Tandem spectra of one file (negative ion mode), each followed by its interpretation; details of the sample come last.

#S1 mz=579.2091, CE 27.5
major [over 33%]:
59.0138 [C2H3O2-]; 89.0244 [C3H5O3-]; 71.0138 [C3H3O2-]
moderate [8 to 33%]:
151.0401 [C8H7O3-]; 101.0244 [C4H5O3-]; 179.0561 [C6H11O6-]; 136.0166 [C7H4O3-•]; 357.1351 [C20H21O6-]; 119.0350 [C4H7O4-]; 113.0245 [C5H5O3-]
Best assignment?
Ion formula probably C28H35O13-.

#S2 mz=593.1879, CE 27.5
major [over 33%]:
195.0299 [C9H7O5-]; 153.0194 [C7H5O4-]; 109.0296 [C6H5O2-]; 150.0323 [C8H6O3-•]; 165.0557 [C9H9O3-]; 193.0506 [C10H9O4-]; 134.0374 [C8H6O2-•]; 149.0245 [C8H5O3-]; 175.0401 [C10H7O3-]; 341.1031 [C19H17O6-]
What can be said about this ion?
Likely formula C28H34O14 ([M-H]-, ion C28H33O14-).

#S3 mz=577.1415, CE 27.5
major [over 33%]:
88.9881 [C2HO4-]; 161.0246 [C9H5O3-]
moderate [8 to 33%]:
455.1205 [C20H23O12- (C3H6O5 lost)]; 60.9931 [CHO3-]; 125.0247 [C6H5O3-]; 133.0295 [C8H5O2-]; 411.0943 [C18H19O11- (C5H10O6 lost)]; 87.0088 [C3H3O3-]; 179.0349 [C9H7O4-]; 323.0785 [C15H15O8-]
What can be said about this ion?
Ion formula probably C23H29O17-.

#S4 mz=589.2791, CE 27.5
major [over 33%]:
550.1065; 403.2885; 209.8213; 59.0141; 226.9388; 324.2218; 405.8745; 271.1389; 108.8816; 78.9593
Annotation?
Unknown.

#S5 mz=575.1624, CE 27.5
major [over 33%]:
291.0881 [C15H15O6-]; 115.0037 [C4H3O4-]; 119.0502 [C8H7O-]; 191.0716 [C11H11O3-]; 125.0243 [C6H5O3-]
moderate [8 to 33%]:
175.0247 [C6H7O6-]; 87.0090 [C3H3O3-]; 259.0601; 163.0403 [C9H7O3-]; 177.0560 [C10H9O3-]
Annotation?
Best formula C24H32O16 as [M-H]-; not identified further.

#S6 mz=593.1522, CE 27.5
major [over 33%]:
311.0567 [C17H11O6-]; 283.0613 [C16H11O5-]; 282.0538 [C16H10O5-•]; 431.0989 [C21H19O10- (C6H10O5 lost)]; 593.1530 [C27H29O15- precursor]
moderate [8 to 33%]:
473.1092 [C23H21O11- (C4H8O4 lost)]; 281.0457 [C16H9O5-]; 119.0499 [C8H7O-]; 117.0345 [C8H5O-]; 163.0402 [C9H7O3-]
Which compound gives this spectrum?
[M-H]- of C27H30O15: Saponarin, O=c1cc(-c2ccc(O)cc2)oc2cc(OC3OC(CO)C(O)C(O)C3O)c(C3OC(CO)C(O)C(O)C3O)c(O)c12, or an isomer much like it.
Candidates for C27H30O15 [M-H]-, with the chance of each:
  Saponarin, O=c1cc(-c2ccc(O)cc2)oc2cc(OC3OC(CO)C(O)C(O)C3O)c(C3OC(CO)C(O)C(O)C3O)c(O)c12 (0.46)
  Isosaponarin, O=c1cc(-c2ccc(OC3OC(CO)C(O)C(O)C3O)cc2)oc2cc(O)c(C3OC(CO)C(O)C(O)C3O)c(O)c12 (0.09)
  4'-O-Glucosylvitexin, O=c1cc(-c2ccc(OC3OC(CO)C(O)C(O)C3O)cc2)oc2c(C3OC(CO)C(O)C(O)C3O)c(O)cc(O)c12 (0.08)
  Vitexin 7-glucoside, O=c1cc(-c2ccc(O)cc2)oc2c(C3OC(CO)C(O)C(O)C3O)c(OC3OC(CO)C(O)C(O)C3O)cc(O)c12 (0.07)
  other (0.30)

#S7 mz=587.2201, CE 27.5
major [over 33%]:
59.0139 [C2H3O2-]; 309.1195 [C12H21O9-]; 277.0929 [C11H17O8-]; 71.0139 [C3H3O2-]; 101.0245 [C4H5O3-]; 85.0294 [C4H5O2-]; 115.0400 [C5H7O3-]; 113.0247 [C5H5O3-]; 89.0245 [C3H5O3-]
moderate [8 to 33%]:
163.0404 [C9H7O3-]
Best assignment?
Ion formula C23H39O17-; adduct and structure open.

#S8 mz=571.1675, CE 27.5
major [over 33%]:
153.0194 [C7H5O4-]; 109.0295 [C6H5O2-]
moderate [8 to 33%]:
315.0727 [C13H15O9-]; 349.0933 [C17H17O8-]; 151.0037; 152.0114 [C7H4O4-•]; 301.0731
minor [up to 8%]:
116.9287; 150.0326; 165.0558 [C9H9O3-]
Best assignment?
Likely formula C23H28O13 ([M+CH3COO]-, ion C25H31O15-).
Candidates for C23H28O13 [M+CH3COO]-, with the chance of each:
  COc1cc(C(O)C(CO)Oc2ccc(C(=O)OC3OC(CO)C(O)C(O)C3O)cc2O)ccc1O (in silico) (0.13)
  other (0.87)

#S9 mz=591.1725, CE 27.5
major [over 33%]:
327.0514 [C17H11O7-]; 447.0938 [C21H19O11- (C7H12O3 lost)]
moderate [8 to 33%]:
357.0621 [C18H13O8-]; 299.0560 [C16H11O6-]; 133.0295 [C8H5O2-]; 297.0403 [C16H9O6-]; 284.0330 [C15H8O6-•]; 298.0484 [C16H10O6-•]; 285.0402 [C15H9O6-]
minor [up to 8%]:
109.0296 [C6H5O2-]
Which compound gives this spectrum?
Likely formula C28H32O14 ([M-H]-, ion C28H31O14-).

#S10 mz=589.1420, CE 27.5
major [over 33%]:
161.0246 [C9H5O3-]; 383.0990 [C17H19O10-]
moderate [8 to 33%]:
133.0296 [C8H5O2-]; 179.0352 [C9H7O4-]; 135.0453 [C8H7O2-]
minor [up to 8%]:
203.0355; 545.1542; 177.0559; 73.0293; 149.0611
What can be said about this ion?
Likely formula C24H30O17 ([M-H]-, ion C24H29O17-). Likely class: Cinnamic acids and derivatives.

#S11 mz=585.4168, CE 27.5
major [over 33%]:
309.2077 [C18H29O4-]
moderate [8 to 33%]:
291.1963 [C18H27O3-]; 293.2123 [C18H29O3-]
minor [up to 8%]:
567.4080; 273.1882; 179.1447; 195.1392; 470.9060; 524.4748; 80.0340
Annotation?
Ion formula C36H57O6-; adduct and structure open.

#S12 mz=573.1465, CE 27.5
major [over 33%]:
145.0296 [C9H5O2-]; 119.0502 [C8H7O-]
moderate [8 to 33%]:
163.0401 [C9H7O3-]; 367.1037 [C17H19O9-]; 117.0346 [C8H5O-]; 161.0609 [C10H9O2-]; 205.0508 [C11H9O4-]; 133.0658 [C9H9O-]
minor [up to 8%]:
59.0139 [C2H3O2-]; 71.0137
Which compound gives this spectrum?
Likely formula C24H30O16 ([M-H]-, ion C24H29O16-).

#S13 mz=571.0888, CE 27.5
major [over 33%]:
283.0250; 571.0891 [C30H19O12- precursor]; 135.0453 [C8H7O2-]; 151.0039
moderate [8 to 33%]:
419.0775 [C23H15O8- (C7H4O4 lost)]; 325.0354 [C17H9O7-]; 107.0139; 268.0022; 239.0358; 257.0459 [C14H9O5-]
Annotation?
Ion formula C30H19O12-; adduct and structure open. Likely class: Flavonoids.

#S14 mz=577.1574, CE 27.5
major [over 33%]:
161.0246 [C9H5O3-]; 153.0195 [C7H5O4-]; 195.0302 [C9H7O5-]; 109.0297 [C6H5O2-]; 133.0296 [C8H5O2-]; 577.1571 [C27H29O14- precursor]
moderate [8 to 33%]:
477.1044 [C22H21O12- (C5H8O2 lost)]; 255.0514 [C11H11O7-]; 135.0454 [C8H7O2-]; 203.0354 [C11H7O4-]
Best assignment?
Likely formula C27H30O14 ([M-H]-, ion C27H29O14-).

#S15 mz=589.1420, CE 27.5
major [over 33%]:
161.0245 [C9H5O3-]; 383.0989 [C17H19O10-]
moderate [8 to 33%]:
133.0296 [C8H5O2-]; 135.0453 [C8H7O2-]; 179.0350 [C9H7O4-]
minor [up to 8%]:
203.0349; 545.1550; 177.0554; 73.0295; 59.0139
Annotation?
Likely formula C24H30O17 ([M-H]-, ion C24H29O17-). Likely class: Cinnamic acids and derivatives.

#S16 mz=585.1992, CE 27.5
major [over 33%]:
193.0507 [C10H9O4-]; 134.0374 [C8H6O2-•]; 178.0272 [C9H6O4-•]
moderate [8 to 33%]:
149.0610 [C9H9O2-]; 137.0244 [C7H5O3-]; 150.0324 [C8H6O3-•]; 165.0558 [C9H9O3-]
minor [up to 8%]:
149.0247 [C8H5O3-]; 139.0403 [C7H7O3-]; 133.0297 [C8H5O2-]
What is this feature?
Likely formula C30H34O12 ([M-H]-, ion C30H33O12-).
Candidates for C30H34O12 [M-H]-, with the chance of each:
  COc1cc(C(O)C(CO)Oc2ccc(C(O)C(CO)Oc3ccc(C=CC(=O)O)cc3OC)cc2OC)ccc1O (in silico) (0.16)
  COc1cc(C=CC(=O)OCC(O)C(O)c2ccc(OC(CO)C(O)c3ccc(O)c(OC)c3)c(OC)c2)ccc1O (in silico) (0.03)
  other (0.81)

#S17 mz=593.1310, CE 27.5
major [over 33%]:
121.0295 [C7H5O2-]
moderate [8 to 33%]:
209.0457 [C10H9O5-]; 593.1309 [C30H25O13- precursor]
minor [up to 8%]:
549.1038 [C28H21O12- (C2H4O lost)]; 165.0194; 181.0660; 197.0611; 313.0721
Best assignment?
Likely formula C30H26O13 ([M-H]-, ion C30H25O13-).
Candidates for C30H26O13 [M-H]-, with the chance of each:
  O=C(O)c1ccc(C(=O)OCCOC(=O)c2ccc(C(=O)OCCOC(=O)c3ccc(C(=O)OCCO)cc3)cc2)cc1 (0.29)
  other (0.71)

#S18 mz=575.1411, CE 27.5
major [over 33%]:
161.0244 [C9H5O3-]; 153.0194 [C7H5O4-]; 195.0299 [C9H7O5-]; 109.0295 [C6H5O2-]; 477.1047 [C22H21O12- (C5H6O2 lost)]; 133.0295 [C8H5O2-]; 417.0832 [C20H17O10- (C7H10O4 lost)]; 135.0452 [C8H7O2-]
moderate [8 to 33%]:
203.0352 [C11H7O4-]; 255.0509 [C11H11O7-]
Annotation?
Likely formula C27H28O14 ([M-H]-, ion C27H27O14-).

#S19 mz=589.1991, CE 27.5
major [over 33%]:
99.0451 [C5H7O2-]; 57.0345 [C3H5O-]; 265.0930 [C10H17O8-]; 59.0138 [C2H3O2-]
moderate [8 to 33%]:
125.0244 [C6H5O3-]; 101.0243 [C4H5O3-]; 121.0508 [C4H9O4-]
minor [up to 8%]:
163.0616 [C6H11O5-]; 96.9602; 203.0926 [C9H15O5-]
What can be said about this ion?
Level 4: C22H37O18-.

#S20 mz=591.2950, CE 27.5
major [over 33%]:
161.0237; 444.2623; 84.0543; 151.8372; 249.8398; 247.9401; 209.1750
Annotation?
Unassigned.

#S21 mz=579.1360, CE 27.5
major [over 33%]:
301.0719 [C16H13O6-]; 242.0588 [C14H10O4-•]; 313.0722 [C17H13O6-]; 331.0830 [C17H15O7-]; 257.0821 [C15H13O4-]; 241.0509 [C14H9O4-]; 282.0536 [C16H10O5-•]
moderate [8 to 33%]:
355.0824 [C19H15O7-]; 286.0486 [C15H10O6-•]; 161.0244 [C9H5O3-]
What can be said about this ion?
Likely formula C26H28O15 ([M-H]-, ion C26H27O15-).

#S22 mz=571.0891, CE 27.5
major [over 33%]:
283.0252; 135.0453 [C8H7O2-]; 571.0893 [C30H19O12- precursor]; 151.0038
moderate [8 to 33%]:
419.0778 [C23H15O8- (C7H4O4 lost)]; 325.0358 [C17H9O7-]; 96.9601; 107.0140; 435.0366; 65.0033 [C4HO-]
Annotation?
Ion formula C30H19O12-; adduct and structure open. Likely class: Flavonoids.

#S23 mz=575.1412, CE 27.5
major [over 33%]:
161.0245 [C9H5O3-]; 153.0194 [C7H5O4-]; 195.0300 [C9H7O5-]; 109.0296 [C6H5O2-]; 477.1048 [C22H21O12- (C5H6O2 lost)]; 133.0296 [C8H5O2-]; 135.0453 [C8H7O2-]
moderate [8 to 33%]:
417.0835 [C20H17O10- (C7H10O4 lost)]; 203.0352 [C11H7O4-]; 255.0511 [C11H11O7-]
Identity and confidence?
Likely formula C27H28O14 ([M-H]-, ion C27H27O14-).

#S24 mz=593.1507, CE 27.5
major [over 33%]:
153.0195 [C7H5O4-]; 195.0301 [C9H7O5-]; 109.0296 [C6H5O2-]; 161.0245 [C9H5O3-]; 137.0244 [C7H5O3-]; 255.0514 [C11H11O7-]; 135.0453 [C8H7O2-]; 477.1050 [C22H21O12- (C5H8O3 lost)]
moderate [8 to 33%]:
203.0353 [C11H7O4-]; 345.1098
Best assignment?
Likely formula C27H30O15 ([M-H]-, ion C27H29O15-).

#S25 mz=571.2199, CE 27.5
major [over 33%]:
150.0323 [C8H6O3-•]; 165.0559 [C9H9O3-]; 146.0374 [C9H6O2-•]; 149.0246 [C8H5O3-]; 164.0480 [C9H8O3-•]; 179.0713 [C10H11O3-]; 195.0664 [C10H11O4-]
moderate [8 to 33%]:
343.1185 [C19H19O6-]; 59.0139 [C2H3O2-]; 161.0611 [C10H9O2-]
Identity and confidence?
Likely formula C30H36O11 ([M-H]-, ion C30H35O11-).

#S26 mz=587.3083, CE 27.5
major [over 33%]:
291.1968 [C18H27O3-]
moderate [8 to 33%]:
165.1285 [C11H17O-]; 59.0139 [C2H3O2-]; 253.0929 [C9H17O8-]; 247.2069 [C17H27O-]
minor [up to 8%]:
273.1863 [C18H25O2-]; 71.0138 [C3H3O2-]; 89.0244; 101.0246; 113.0247
Best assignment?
Ion formula C29H47O12-; adduct and structure open. Likely class: Fatty Acyls.
Candidates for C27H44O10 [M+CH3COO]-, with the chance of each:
  CCC=CCC1C(=O)C=CC1CCCCCCCC(=O)OCC(O)COC1OC(CO)C(O)C(O)C1O (0.14)
  other (0.86)

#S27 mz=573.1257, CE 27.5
major [over 33%]:
59.0138 [C2H3O2-]; 145.0296 [C9H5O2-]; 153.0195 [C7H5O4-]; 109.0295 [C6H5O2-]; 119.0502 [C8H7O-]; 415.0677 [C20H15O10- (C7H10O4 lost)]; 117.0347 [C8H5O-]; 195.0301 [C9H7O5-]; 407.0772 [C22H15O8- (C5H10O6 lost)]
moderate [8 to 33%]:
269.0459 [C15H9O5-]
What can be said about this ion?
Ion formula C27H25O14-; adduct and structure open.

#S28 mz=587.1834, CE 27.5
major [over 33%]:
295.1036 [C11H19O9-]; 59.0138 [C2H3O2-]; 163.0401 [C9H7O3-]; 89.0244 [C3H5O3-]
moderate [8 to 33%]:
119.0501 [C8H7O-]; 71.0138 [C3H3O2-]; 101.0244 [C4H5O3-]; 85.0295 [C4H5O2-]; 119.0351 [C4H7O4-]; 129.0192 [C5H5O4-]
What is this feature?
Ion formula probably C22H35O18-.

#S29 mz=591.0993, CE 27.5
major [over 33%]:
163.0401 [C9H7O3-]; 119.0502 [C8H7O-]; 149.0093 [C4H5O6-]
moderate [8 to 33%]:
96.9600; 87.0085 [C3H3O3-]; 195.0512 [C6H11O7-]; 295.0457 [C13H11O8-]; 135.0457 [C8H7O2-]; 59.0138 [C2H3O2-]
minor [up to 8%]:
75.0089 [C2H3O3-]
Which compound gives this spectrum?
Ion formula probably C26H23O16-.

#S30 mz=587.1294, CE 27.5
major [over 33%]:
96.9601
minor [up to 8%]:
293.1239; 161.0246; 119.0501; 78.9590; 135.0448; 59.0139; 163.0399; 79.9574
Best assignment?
Not annotated.

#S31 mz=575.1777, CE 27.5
major [over 33%]:
297.1136 [C18H17O4-]; 267.0667 [C16H11O4-]; 282.0901 [C17H14O4-•]; 279.0669 [C17H11O4-]; 309.1140 [C19H17O4-]
moderate [8 to 33%]:
294.0904 [C18H14O4-•]; 251.0717 [C16H11O3-]; 239.0721 [C15H11O3-]; 223.0770 [C15H11O2-]; 59.0138 [C2H3O2-]
What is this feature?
Ion formula probably C28H31O13-.

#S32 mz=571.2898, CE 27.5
major [over 33%]:
255.2333 [C16H31O2-]; 571.2899 [C25H48O12P- precursor]; 78.9590 [O3P-]; 152.9960 [C3H6O5P-]; 241.0122 [C6H10O8P-]
moderate [8 to 33%]:
96.9696 [H2O4P-]
minor [up to 8%]:
315.0488 [C9H16O10P-]; 391.2260 [C19H36O6P- (C6H12O6 lost)]; 223.0020
Which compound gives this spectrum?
Level 3: LPI 16:0 | C25H49O12P | [M-H]-.

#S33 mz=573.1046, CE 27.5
major [over 33%]:
135.0455 [C8H7O2-]; 167.0352 [C8H7O4-]; 269.0097; 311.0201; 153.0198 [C7H5O4-]; 109.0296 [C6H5O2-]; 125.0245 [C6H5O3-]; 161.0242 [C9H5O3-]; 267.0301; 405.0621 [C22H13O8- (C8H8O4 lost)]
What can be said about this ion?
Likely formula C30H22O12 ([M-H]-, ion C30H21O12-). Likely class: Flavonoids.
Candidates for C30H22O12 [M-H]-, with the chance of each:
  O=C1CC(c2ccc(O)c(O)c2)Oc2c1c(O)cc(O)c2C1C(=O)c2c(O)cc(O)cc2OC1c1ccc(O)c(O)c1 (0.06)
  O=C1CC(c2ccc(O)c(O)c2-c2c(O)cc(O)c3c2OC(c2ccc(O)c(O)c2)CC3=O)Oc2cc(O)cc(O)c21 (in silico) (0.04)
  other (0.90)

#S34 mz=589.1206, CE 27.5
major [over 33%]:
161.0245 [C9H5O3-]; 133.0296 [C8H5O2-]
moderate [8 to 33%]:
589.1206 [C27H25O15- precursor]; 153.0195 [C7H5O4-]; 135.0452 [C8H7O2-]; 109.0296 [C6H5O2-]; 129.0195 [C5H5O4-]; 195.0300 [C9H7O5-]; 179.0350 [C9H7O4-]
minor [up to 8%]:
545.1327
What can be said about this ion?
Likely formula C27H26O15 ([M-H]-, ion C27H25O15-).

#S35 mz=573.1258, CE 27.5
major [over 33%]:
145.0296 [C9H5O2-]; 153.0194 [C7H5O4-]; 109.0296 [C6H5O2-]; 119.0502 [C8H7O-]; 59.0139 [C2H3O2-]; 195.0300 [C9H7O5-]; 117.0347 [C8H5O-]; 401.0882 [C20H17O9- (C7H8O5 lost)]
moderate [8 to 33%]:
573.1234 [C27H25O14- precursor]; 415.0665 [C20H15O10- (C7H10O4 lost)]
Annotation?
Ion formula C27H25O14-; adduct and structure open.

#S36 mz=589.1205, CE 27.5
major [over 33%]:
161.0245 [C9H5O3-]; 133.0295 [C8H5O2-]
moderate [8 to 33%]:
589.1212 [C27H25O15- precursor]; 129.0193 [C5H5O4-]; 153.0194 [C7H5O4-]; 109.0296 [C6H5O2-]; 195.0299 [C9H7O5-]; 135.0452 [C8H7O2-]
minor [up to 8%]:
101.0243 [C4H5O3-]; 545.1299 [C26H25O13- (CO2 lost)]
Identity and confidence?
Likely formula C27H26O15 ([M-H]-, ion C27H25O15-).

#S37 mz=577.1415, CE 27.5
major [over 33%]:
209.0456 [C10H9O5-]; 413.1091 [C18H21O11- (C5H8O6 lost)]; 167.0349 [C8H7O4-]
moderate [8 to 33%]:
125.0244 [C6H5O3-]; 137.0608 [C8H9O2-]; 123.0452 [C7H7O2-]; 233.0456 [C12H9O5-]; 95.0502 [C6H7O-]; 191.0350 [C10H7O4-]; 81.0345 [C5H5O-]
Which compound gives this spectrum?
Ion formula probably C23H29O17-.

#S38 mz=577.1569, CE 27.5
major [over 33%]:
161.0245 [C9H5O3-]; 577.1573 [C27H29O14- precursor]; 133.0295 [C8H5O2-]
moderate [8 to 33%]:
153.0195 [C7H5O4-]; 109.0295 [C6H5O2-]; 135.0451 [C8H7O2-]
minor [up to 8%]:
179.0350 [C9H7O4-]; 415.1252 [C18H23O11- (C9H6O3 lost)]; 441.1414 [C20H25O11- (C7H4O3 lost)]; 59.0139
Identity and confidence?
Likely formula C27H30O14 ([M-H]-, ion C27H29O14-).

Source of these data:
Species named by the depositors: Alsophila spinulosa
MS platform: Q Exactive
Project: Reference metabolome of Alsophila spinulosa, several tissues, redundant spectra removed
